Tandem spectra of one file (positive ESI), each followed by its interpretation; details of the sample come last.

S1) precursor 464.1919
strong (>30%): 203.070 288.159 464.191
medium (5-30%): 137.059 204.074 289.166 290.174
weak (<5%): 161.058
Likely formula C23H29NO9 ([M+H]+, ion C23H30NO9+). Likely class: Organooxygen compounds. Retention 216 s.
Peaks:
  464.191 = C23H30NO9+ (precursor)
  290.174 = C17H24NO3+
  289.166 = C17H23NO3+•
  288.159 = C17H22NO3+
  203.070 = C12H11O3+
  137.059 = C8H9O2+
Structure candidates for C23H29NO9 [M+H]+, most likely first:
  COc1cc(C=CC=CC(=O)N2CCCCC2)ccc1OC1OC(C(=O)O)C(O)C(O)C1O (in silico) (0.21)
  COc1ccc(C=CC=CC(=O)N2CCCCC2)cc1OC1OC(C(=O)O)C(O)C(O)C1O (in silico) (0.03)
  none of these (0.76)

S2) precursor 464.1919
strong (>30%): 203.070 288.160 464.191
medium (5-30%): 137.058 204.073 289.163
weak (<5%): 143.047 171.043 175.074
Likely formula C23H29NO9 ([M+H]+, ion C23H30NO9+). Likely class: Organooxygen compounds. Retention 216 s.
Peaks:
  464.191 = C23H30NO9+ (precursor)
  288.160 = C17H22NO3+
  203.070 = C12H11O3+
Structure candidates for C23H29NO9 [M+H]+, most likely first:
  COc1cc(C=CC=CC(=O)N2CCCCC2)ccc1OC1OC(C(=O)O)C(O)C(O)C1O (in silico) (0.20)
  none of these (0.80)

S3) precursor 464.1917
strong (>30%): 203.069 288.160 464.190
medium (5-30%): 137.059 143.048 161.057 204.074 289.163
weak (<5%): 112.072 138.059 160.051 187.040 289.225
Likely formula C23H29NO9 ([M+H]+, ion C23H30NO9+). Likely class: Organooxygen compounds. Retention 218 s.
Peaks:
  464.190 = C23H30NO9+ (precursor)
  288.160 = C17H22NO3+
  203.069 = C12H11O3+
  143.048 = C10H7O+
  137.059 = C8H9O2+
Structure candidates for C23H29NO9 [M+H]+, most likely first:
  COc1cc(C=CC=CC(=O)N2CCCCC2)ccc1OC1OC(C(=O)O)C(O)C(O)C1O (in silico) (0.21)
  COc1ccc(C=CC=CC(=O)N2CCCCC2)cc1OC1OC(C(=O)O)C(O)C(O)C1O (in silico) (0.03)
  none of these (0.76)

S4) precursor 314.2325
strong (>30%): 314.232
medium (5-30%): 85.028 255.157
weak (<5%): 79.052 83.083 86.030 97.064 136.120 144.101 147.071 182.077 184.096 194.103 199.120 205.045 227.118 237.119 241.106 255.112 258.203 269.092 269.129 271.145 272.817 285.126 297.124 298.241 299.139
Level 3: CAR 10:1 | C17H31NO4 | [M+H]+. Retention 264 s.
Peaks:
  314.232 = C17H32NO4+ (precursor)
  255.157 = C14H23O4+ loss of C3H9N
  184.096 = C9H14NO3+
  144.101 = C7H14NO2+
  85.028 = C4H5O2+

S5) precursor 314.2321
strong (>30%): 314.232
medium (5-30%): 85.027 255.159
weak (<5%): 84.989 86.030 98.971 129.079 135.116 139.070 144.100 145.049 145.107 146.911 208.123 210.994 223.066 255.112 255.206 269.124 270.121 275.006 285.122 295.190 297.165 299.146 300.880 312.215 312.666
Composition C17H32NO4+; not identified further. Likely class: Fatty Acyls. Retention 265 s.
Peaks:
  314.232 = C17H32NO4+ (precursor)
  255.159 = C14H23O4+ loss of C3H9N
  85.027 = C4H5O2+

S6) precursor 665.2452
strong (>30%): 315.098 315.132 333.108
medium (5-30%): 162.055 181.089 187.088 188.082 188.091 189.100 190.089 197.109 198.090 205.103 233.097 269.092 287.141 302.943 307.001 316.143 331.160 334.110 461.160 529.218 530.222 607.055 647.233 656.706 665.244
Ion C32H32F3N8O5+; neutral C32H31F3N8O5, RDBE 20; structure open. Retention 271 s.
Peaks:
  665.244 = C32H32F3N8O5+ (precursor)
  647.233 = C32H30F3N8O4+ loss of H2O
  190.089 = C6H10F2N5+
  181.089 = C5H11F2N4O+

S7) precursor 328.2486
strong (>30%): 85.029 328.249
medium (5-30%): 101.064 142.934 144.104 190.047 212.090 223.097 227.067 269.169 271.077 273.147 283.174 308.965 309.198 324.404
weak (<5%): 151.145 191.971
Composition C18H34NO4+; not identified further. Retention 288 s.
Peaks:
  328.249 = C18H34NO4+ (precursor)
  85.029 = C4H5O2+

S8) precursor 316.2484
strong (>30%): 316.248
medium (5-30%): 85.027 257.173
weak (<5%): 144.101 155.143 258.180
Lipid: CAR 10:0 (C17H33NO4, [M+H]+). Retention 292 s.
Peaks:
  316.248 = C17H34NO4+ (precursor)
  257.173 = C14H25O4+ loss of C3H9N
  155.143 = C10H19O+
  144.101 = C7H14NO2+
  85.027 = C4H5O2+

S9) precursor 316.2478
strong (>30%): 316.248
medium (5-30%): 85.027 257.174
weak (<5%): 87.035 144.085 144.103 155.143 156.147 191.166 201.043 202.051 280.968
Level 3: CAR 10:0 | C17H33NO4 | [M+H]+. Retention 294 s.
Peaks:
  316.248 = C17H34NO4+ (precursor)
  257.174 = C14H25O4+ loss of C3H9N
  85.027 = C4H5O2+

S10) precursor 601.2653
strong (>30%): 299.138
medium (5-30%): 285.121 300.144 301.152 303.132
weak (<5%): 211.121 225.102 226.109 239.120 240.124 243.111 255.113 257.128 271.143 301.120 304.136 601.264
Composition C33H37N4O7+; not identified further. Likely class: Tetrapyrroles and derivatives. Retention 315 s.
Peaks:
  601.264 = C33H37N4O7+ (precursor)
  303.132 = C16H19N2O4+
  301.152 = C17H21N2O3+
  299.138 = C17H19N2O3+
  285.121 = C16H17N2O3+
  243.111 = C14H15N2O2+
  225.102 = C14H13N2O+

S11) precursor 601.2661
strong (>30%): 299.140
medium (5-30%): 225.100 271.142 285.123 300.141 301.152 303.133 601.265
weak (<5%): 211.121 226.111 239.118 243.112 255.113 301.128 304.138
Composition C33H37N4O7+; not identified further. Likely class: Tetrapyrroles and derivatives. Retention 315 s.
Peaks:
  601.265 = C33H37N4O7+ (precursor)
  303.133 = C16H19N2O4+
  301.152 = C17H21N2O3+
  299.140 = C20H17N3+•
  285.123 = C16H17N2O3+
  271.142 = C16H19N2O2+
  243.112 = C14H15N2O2+
  239.118 = C15H15N2O+

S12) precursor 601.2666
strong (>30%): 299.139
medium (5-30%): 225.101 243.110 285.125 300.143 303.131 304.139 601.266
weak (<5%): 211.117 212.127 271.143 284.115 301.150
Composition C33H37N4O7+; not identified further. Likely class: Tetrapyrroles and derivatives. Retention 317 s.
Peaks:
  601.266 = C33H37N4O7+ (precursor)
  304.139 = C13H22NO7+
  303.131 = C16H19N2O4+
  301.150 = C12H21N4O5+
  299.139 = C20H17N3+•
  285.125 = C21H17O+
  271.143 = C16H19N2O2+
  225.101 = C14H13N2O+
  212.127 = C11H18NO3+
  211.117 = C8H19O6+

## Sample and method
Organism or sample type: Homo sapiens
Acquired on: maXis 4G
Preparation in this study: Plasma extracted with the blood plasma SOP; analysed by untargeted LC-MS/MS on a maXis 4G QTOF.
Material: blood plasma
Clinical group: liver cirrhosis
Project: Nobel twin study blood plasma
Keywords: blood, serum, twins, NAFLD, Cirrhosis
